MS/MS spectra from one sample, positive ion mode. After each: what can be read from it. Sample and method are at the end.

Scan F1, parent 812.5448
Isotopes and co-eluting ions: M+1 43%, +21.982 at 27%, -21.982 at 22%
    812.5432|43 precursor
    629.4712|65 C32H70O9P+ loss of C12H9NO
    184.0721|999 C5H15NO4P+
    86.0958|30
-> Composition C44H79NO10P+; not identified further. Likely class: Glycerophospholipids. Eluted at 369 s. CE 27.

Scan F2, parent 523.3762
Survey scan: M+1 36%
    523.3722|289 precursor
    463.3514|999 C30H48NaO2+ loss of C2H4O2
-> Likely formula C32H52O4 ([M+Na]+, ion C32H52NaO4+). Eluted at 370 s. CE 27.

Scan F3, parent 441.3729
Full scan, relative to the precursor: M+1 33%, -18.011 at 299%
    441.3698|552 precursor
    423.3590|486 C30H47O+ loss of H2O
    405.3487|167 C30H45+ loss of 2 H2O
    229.1937|207 C17H25+
    217.1934|152 C16H25+
    215.1778|266 C16H23+
    213.1624|197 C16H21+
    203.1782|329 C15H23+
    201.1625|324 C15H21+
    199.1470|177 C15H19+
    189.1626|323 C14H21+
    187.1469|310 C14H19+
    177.1626|284 C13H21+
    175.1470|504 C13H19+
    173.1314|386 C13H17+
    163.1469|434 C12H19+
    161.1314|482 C12H17+
    159.1158|369 C12H15+
    149.1315|759 C11H17+
    147.1159|476 C11H15+
    145.1002|283 C11H13+
    137.1317|347 C10H17+
    135.1160|892 C10H15+
    133.1004|422 C10H13+
    123.1161|619 C9H15+
    121.1005|778 C9H13+
    119.0848|455 C9H11+
    109.1006|999 C8H13+
    107.0850|731 C8H11+
    105.0694|254 C8H9+
    97.0644|157 C6H9O+
    95.0851|933 C7H11+
    95.0487|183 C6H7O+
    93.0694|454 C7H9+
    83.0487|165 C5H7O+
    81.0695|675 C6H9+
-> Composition C30H49O2+; not identified further. Likely class: Prenol lipids. Eluted at 370 s. CE 27.

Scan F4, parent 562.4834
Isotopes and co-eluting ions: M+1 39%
    562.4792|999 precursor
    506.4177|12
    305.2087|21 C19H29O3+
    302.3033|7
    284.2928|304 C18H38NO+
    219.1729|84 C15H23O+
-> Best ion formula, uncertain: C35H64NO4+. Eluted at 370 s. CE 27.

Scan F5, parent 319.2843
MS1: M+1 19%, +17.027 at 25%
    248.8557|63
    225.0009|62
    211.9859|63
    133.1003|80 C10H13+ loss of C8H26O4
    110.0867|60
    103.0748|999 C5H11O2+
    97.1008|128 C7H13+
    89.0594|78
    85.1007|547 C6H13+
    83.0852|181 C6H11+
-> Likely formula C18H38O4 ([M+H]+, ion C18H39O4+). Likely class: Organooxygen compounds. Eluted at 371 s. CE 27.
Candidates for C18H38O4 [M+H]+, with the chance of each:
- 11% 1-[2-[2-(2-methoxyethoxy)ethoxy]ethoxy]undecane, CCCCCCCCCCCOCCOCCOCCOC
- 89% none of these

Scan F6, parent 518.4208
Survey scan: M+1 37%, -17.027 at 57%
    423.3607|235 C30H47O+ loss of C2H9NO3
    405.3475|277
    229.1936|204 C17H25+
    227.1781|242 C17H23+
    215.1778|282 C16H23+
    213.1627|273 C16H21+
    203.1783|289 C15H23+
    201.1626|272 C15H21+
    199.1468|210 C15H19+
    189.1626|370 C14H21+
    187.1469|332 C14H19+
    185.1313|195 C14H17+
    177.1626|252 C13H21+
    175.1470|529 C13H19+
    173.1312|433 C13H17+
    171.1155|164 C13H15+
    163.1470|424 C12H19+
    161.1314|714 C12H17+
    159.1158|433 C12H15+
    149.1315|656 C11H17+
    147.1160|710 C11H15+
    145.1002|360 C11H13+
    137.1317|284 C10H17+
    135.1160|821 C10H15+
    133.1003|585 C10H13+
    125.0953|241 C8H13O+
    123.1161|666 C9H15+
    121.1004|854 C9H13+
    119.0848|589 C9H11+
    109.1006|882 C8H13+
    107.0849|852 C8H11+
    105.0692|380 C8H9+
    95.0851|999 C7H11+
    93.0694|469 C7H9+
    83.0486|158 C5H7O+
    81.0694|657 C6H9+
-> Likely formula C32H52O4 ([M+NH4]+, ion C32H56NO4+). Likely class: Prenol lipids. Eluted at 372 s. CE 27.

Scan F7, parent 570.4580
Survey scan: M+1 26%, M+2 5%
    502.3495|34
    379.3349|32
    371.2249|327 C16H35O9+ loss of C13H29N
    327.2001|66 C14H31O8+
    327.1646|34
    283.1743|48 C12H27O7+
    221.1377|40
    177.1109|324 C8H17O4+
    153.1780|33
    148.8797|27
    148.8688|25
    148.8606|66
    148.8492|94
    148.8380|69
    148.8263|54
    148.8184|34
    144.0285|30
    133.0851|999 C6H13O3+
    89.0592|722 C4H9O2+
    87.0435|38
    86.9505|28
    80.9449|29
-> Likely formula C29H60O9 ([M+NH4]+, ion C29H64NO9+). Likely class: Organooxygen compounds. Eluted at 373 s. CE 27.
Candidates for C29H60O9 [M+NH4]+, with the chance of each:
- 26% CCCCCCCCCCCC(C)OCCOCCOCCOCCOCCOCCOCCOCCO
- 14% CCCCCCCCCCCCCOCCOCCOCCOCCOCCOCCOCCOCCO
- 4% CCCCCCCCCCC(CC)OCCOCCOCCOCCOCCOCCOCCOCCO (in silico)
- 3% CCCCCCC(CCCCCC)OCCOCCOCCOCCOCCOCCOCCOCCO (in silico)
- 53% none of these

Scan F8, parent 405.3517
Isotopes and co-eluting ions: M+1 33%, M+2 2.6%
    405.3488|999 precursor
    349.2850|64
    295.2395|62 C22H31+ loss of C8H14
    281.2243|90 C21H29+ loss of C9H16
    269.2245|75 C20H29+ loss of C10H16
    267.2090|79 C20H27+ loss of C10H18
    255.2091|98 C19H27+ loss of C11H18
    241.1932|82 C18H25+ loss of C12H20
    215.1778|84 C16H23+ loss of C14H22
    213.1620|79 C16H21+ loss of C14H24
    211.1466|58 C16H19+ loss of C14H26
    203.1779|65 C15H23+
    201.1621|86 C15H21+
    199.1466|94 C15H19+
    189.1625|83 C14H21+
    187.1465|93 C14H19+
    185.1308|81 C14H17+
    175.1466|77 C13H19+
    173.1311|101 C13H17+
    171.1153|68 C13H15+
    163.1467|72 C12H19+
    161.1313|137 C12H17+
    159.1159|115 C12H15+
    157.0997|60 C12H13+
    149.1313|121 C11H17+
    147.1159|137 C11H15+
    145.1004|97 C11H13+
    135.1161|126 C10H15+
    133.1001|83 C10H13+
    123.1162|120 C9H15+
    121.1005|135 C9H13+
    119.0849|129 C9H11+
    109.1005|176 C8H13+
    107.0849|149 C8H11+
    95.0850|153 C7H11+
    81.0694|137 C6H9+
-> Best ion formula, uncertain: C30H45+. Eluted at 373 s. CE 27.

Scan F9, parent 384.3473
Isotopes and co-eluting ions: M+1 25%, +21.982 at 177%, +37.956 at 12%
    338.3393|999 C22H44NO+ loss of CH2O2
    321.3128|442 C22H41O+ loss of CH5NO2
    303.3025|372 C22H39+ loss of CH7NO3
    233.2246|30
    226.2153|28
    212.1991|33
    198.1838|36
    191.1780|53 C14H23+ loss of C9H23NO3
    184.1681|36
    177.1627|68 C13H21+
    170.1527|32
    163.1472|80 C12H19+
    156.1370|52 C9H18NO+
    151.1469|31
    149.1315|130 C11H17+
    142.1217|44 C8H16NO+
    139.1107|46 C9H15O+
    137.1314|39
    135.1161|147 C10H15+
    128.1063|77 C7H14NO+
    125.1315|66 C9H17+
    125.0951|53 C8H13O+
    123.1160|83 C9H15+
    121.1005|123 C9H13+
    114.0908|105 C6H12NO+
    111.1162|139 C8H15+
    111.0795|59 C7H11O+
    109.1006|114 C8H13+
    107.0846|33
    100.0749|55 C5H10NO+
    97.1006|241 C7H13+
    97.0642|38
    95.0851|143 C7H11+
    85.1007|28
    83.0851|185 C6H11+
    81.0695|81 C6H9+
-> Likely formula C23H45NO3 ([M+H]+, ion C23H46NO3+). Eluted at 374 s. CE 27.
Candidates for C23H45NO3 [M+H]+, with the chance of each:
- 14% 23-amino-23-oxotricosanoic acid, NC(=O)CCCCCCCCCCCCCCCCCCCCCC(=O)O
- 86% none of these

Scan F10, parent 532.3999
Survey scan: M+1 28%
    437.3398|330 C30H45O2+ loss of C2H9NO3
    358.3071|197 C24H40NO+ loss of C8H14O4
    257.2253|289 C19H29+
    255.2099|216 C19H27+
    227.1788|201 C17H23+
    215.1785|408 C16H23+
    213.1631|181 C16H21+
    203.1787|139 C15H23+
    201.1631|390 C15H21+
    199.1474|145 C15H19+
    189.1626|539 C14H21+
    187.1475|290 C14H19+
    177.1629|147 C13H21+
    175.1474|366 C13H19+
    173.1319|368 C13H17+
    171.1156|132 C13H15+
    163.1472|339 C12H19+
    161.1311|666 C12H17+
    159.1157|585 C12H15+
    149.1314|586 C11H17+
    147.1157|792 C11H15+
    145.1004|206 C11H13+
    135.1159|610 C10H15+
    133.1005|572 C10H13+
    131.0849|133 C10H11+
    123.1163|407 C9H15+
    121.1006|999 C9H13+
    119.0847|524 C9H11+
    111.0800|139 C7H11O+
    109.1007|683 C8H13+
    107.0848|534 C8H11+
    105.0695|366 C8H9+
    95.0850|767 C7H11+
    95.0489|171 C6H7O+
    93.0694|565 C7H9+
    81.0695|761 C6H9+
-> Likely formula C32H50O5 ([M+NH4]+, ion C32H54NO5+). Eluted at 374 s. CE 27.

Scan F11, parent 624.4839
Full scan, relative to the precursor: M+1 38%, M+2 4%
    489.3549|59
    295.2245|230 C18H31O3+
    277.2143|999 C18H29O2+
    259.2039|185 C18H27O+
    241.1935|111 C18H25+
    231.2092|70 C17H27+
    195.1366|146 C12H19O2+
    193.1210|77 C12H17O2+
    189.1110|172 C9H17O4+
    179.1420|87 C12H19O+
    175.1472|85 C13H19+
    173.1312|59 C13H17+
    171.1003|70 C9H15O3+
    165.1263|62 C11H17O+
    163.1107|106 C11H15O+
    161.1314|258 C12H17+
    159.1157|89 C12H15+
    151.1108|209 C10H15O+
    149.1315|161 C11H17+
    147.1158|120 C11H15+
    145.1002|70 C11H13+
    139.1108|173 C9H15O+
    135.1161|151 C10H15+
    133.1004|157 C10H13+
    125.0953|168 C8H13O+
    123.1158|64 C9H15+
    121.1005|135 C9H13+
    119.0846|66 C9H11+
    109.1005|107 C8H13+
    107.0849|113 C8H11+
    105.0693|86 C8H9+
    99.0798|116 C6H11O+
    97.1006|101 C7H13+
    95.0850|157 C7H11+
    93.0694|140 C7H9+
    81.0695|155 C6H9+
-> Best ion formula, uncertain: C36H66NO7+. Eluted at 375 s. CE 27.

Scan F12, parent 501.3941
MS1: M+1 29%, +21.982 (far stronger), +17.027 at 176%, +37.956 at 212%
    418.3158|137
    361.6845|124
    311.7655|121
    275.6953|145
    257.2241|157 C19H29+
    247.2024|132
    215.1785|267 C16H23+
    211.1470|146 C16H19+
    201.1631|222 C15H21+
    189.1630|288 C14H21+
    187.1471|258 C14H19+
    185.1320|152 C14H17+
    175.1476|361 C13H19+
    173.1319|444 C13H17+
    171.1163|130 C13H15+
    163.1473|266 C12H19+
    161.1318|445 C12H17+
    159.1159|304 C12H15+
    157.1003|128 C12H13+
    149.1318|693 C11H17+
    147.1157|582 C11H15+
    145.1007|302 C11H13+
    137.1317|254 C10H17+
    135.1159|718 C10H15+
    133.1006|382 C10H13+
    125.0955|287 C8H13O+
    123.1164|510 C9H15+
    121.1005|779 C9H13+
    119.0851|350 C9H11+
    116.0698|156
    109.1006|685 C8H13+
    107.0850|999 C8H11+
    105.0693|287 C8H9+
    95.0850|782 C7H11+
    93.0695|319 C7H9+
    81.0696|539 C6H9+
-> Composition C32H53O4+; not identified further. Eluted at 376 s. CE 27.

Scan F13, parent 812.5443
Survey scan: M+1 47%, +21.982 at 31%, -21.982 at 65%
    812.5405|38 precursor
    753.4600|30
    629.4708|113 C32H70O9P+ loss of C12H9NO
    184.0721|999 C5H15NO4P+
    124.9991|24
    86.0958|34
-> Composition C44H79NO10P+; not identified further. Likely class: Glycerophospholipids. Eluted at 376 s. CE 27.

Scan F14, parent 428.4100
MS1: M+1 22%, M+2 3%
    428.4077|999 precursor
    403.3743|16
    369.2986|30
    255.2301|438 C16H31O2+ loss of C10H23NO
    218.2095|28 C12H28NO2+
    200.1995|504 C12H26NO+
    164.0938|18
    145.9060|13
    124.8885|12
    106.8996|14
    102.0905|15
    85.0280|155 C4H5O2+
-> Best ion formula, uncertain: C26H54NO3+. Eluted at 376 s. CE 27.

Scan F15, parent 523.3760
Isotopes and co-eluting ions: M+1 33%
    523.3723|303 precursor
    463.3513|999 C30H48NaO2+ loss of C2H4O2
-> Likely formula C32H52O4 ([M+Na]+, ion C32H52NaO4+). Eluted at 377 s. CE 27.

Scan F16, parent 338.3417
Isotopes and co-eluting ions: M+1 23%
    338.3393|960 precursor
    321.3129|556 C22H41O+ loss of NH3
    303.3024|623 C22H39+ loss of H2O + NH3
    261.2564|82 C19H33+ loss of C3H11NO
    205.1930|93
    191.1781|117
    184.1685|82 C11H22NO+ loss of C11H22
    177.1621|166 C13H21+ loss of C9H23NO
    170.1527|102 C10H20NO+ loss of C12H24
    163.1470|353 C12H19+ loss of C10H25NO
    156.1373|122 C9H18NO+ loss of C13H26
    153.1263|153 C10H17O+ loss of C12H27N
    149.1315|576 C11H17+ loss of C11H27NO
    142.1216|122 C8H16NO+ loss of C14H28
    139.1107|174 C9H15O+ loss of C13H29N
    137.1313|141 C10H17+
    135.1160|605 C10H15+
    128.1061|195 C7H14NO+
    125.1316|143 C9H17+
    125.0953|228 C8H13O+
    123.1161|337 C9H15+
    121.1004|479 C9H13+
    114.0907|364 C6H12NO+
    111.1162|514 C8H15+
    111.0797|296 C7H11O+
    109.1005|451 C8H13+
    107.0849|240 C8H11+
    100.0751|302 C5H10NO+
    97.1007|999 C7H13+
    97.0643|195 C6H9O+
    95.0850|737 C7H11+
    93.0694|191 C7H9+
    86.0593|114 C4H8NO+
    85.1006|233 C6H13+
    83.0851|798 C6H11+
    81.0695|460 C6H9+
-> Composition C22H44NO+; not identified further. Likely class: Fatty Acyls. Eluted at 377 s. CE 27.

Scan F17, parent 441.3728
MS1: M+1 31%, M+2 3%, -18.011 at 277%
    441.3702|465 precursor
    423.3602|428 C30H47O+ loss of H2O
    405.3494|217 C30H45+ loss of 2 H2O
    217.1935|209 C16H25+
    215.1780|180 C16H23+
    213.1619|166 C16H21+
    203.1778|315 C15H23+
    201.1621|261 C15H21+
    199.1464|216 C15H19+
    189.1626|270 C14H21+
    187.1467|216 C14H19+
    177.1624|235 C13H21+
    175.1472|470 C13H19+
    173.1314|380 C13H17+
    163.1470|384 C12H19+
    161.1314|512 C12H17+
    159.1158|380 C12H15+
    149.1316|709 C11H17+
    147.1160|545 C11H15+
    145.0999|246 C11H13+
    137.1317|289 C10H17+
    135.1159|737 C10H15+
    133.1002|372 C10H13+
    123.1162|561 C9H15+
    121.1004|805 C9H13+
    119.0848|380 C9H11+
    109.1006|900 C8H13+
    107.0849|644 C8H11+
    105.0691|242 C8H9+
    97.1005|156 C7H13+
    95.0850|999 C7H11+
    95.0487|322 C6H7O+
    93.0693|412 C7H9+
    83.0849|173 C6H11+
    83.0485|220 C5H7O+
    81.0695|572 C6H9+
-> Composition C30H49O2+; not identified further. Likely class: Prenol lipids. Eluted at 377 s. CE 27.

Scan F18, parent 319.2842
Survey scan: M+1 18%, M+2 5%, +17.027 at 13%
    292.0382|65
    284.3106|67
    245.1509|67
    206.9656|62
    157.1117|63
    149.0945|72
    133.1002|107 C10H13+ loss of C8H26O4
    103.0747|999 C5H11O2+
    97.1005|94 C7H13+
    89.0591|89
    85.1007|518 C6H13+
    83.0849|214 C6H11+
-> Likely formula C18H38O4 ([M+H]+, ion C18H39O4+). Likely class: Organooxygen compounds. Eluted at 378 s. CE 27.
Candidates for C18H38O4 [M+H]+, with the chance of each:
- 11% 1-[2-[2-(2-methoxyethoxy)ethoxy]ethoxy]undecane, CCCCCCCCCCCOCCOCCOCCOC
- 89% none of these

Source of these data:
Source: Helicoverpa armigera
MS platform: Thermo Fusion Tribrid Orbitrap
Study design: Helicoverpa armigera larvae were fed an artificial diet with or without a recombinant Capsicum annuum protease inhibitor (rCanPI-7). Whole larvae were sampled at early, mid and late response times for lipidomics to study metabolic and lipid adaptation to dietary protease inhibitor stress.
Treatment: artificial diet (control)
Medium: artificial diet
Time: early response (0.5-6 h)
Method: positive mode
Material: whole larvae
Dataset: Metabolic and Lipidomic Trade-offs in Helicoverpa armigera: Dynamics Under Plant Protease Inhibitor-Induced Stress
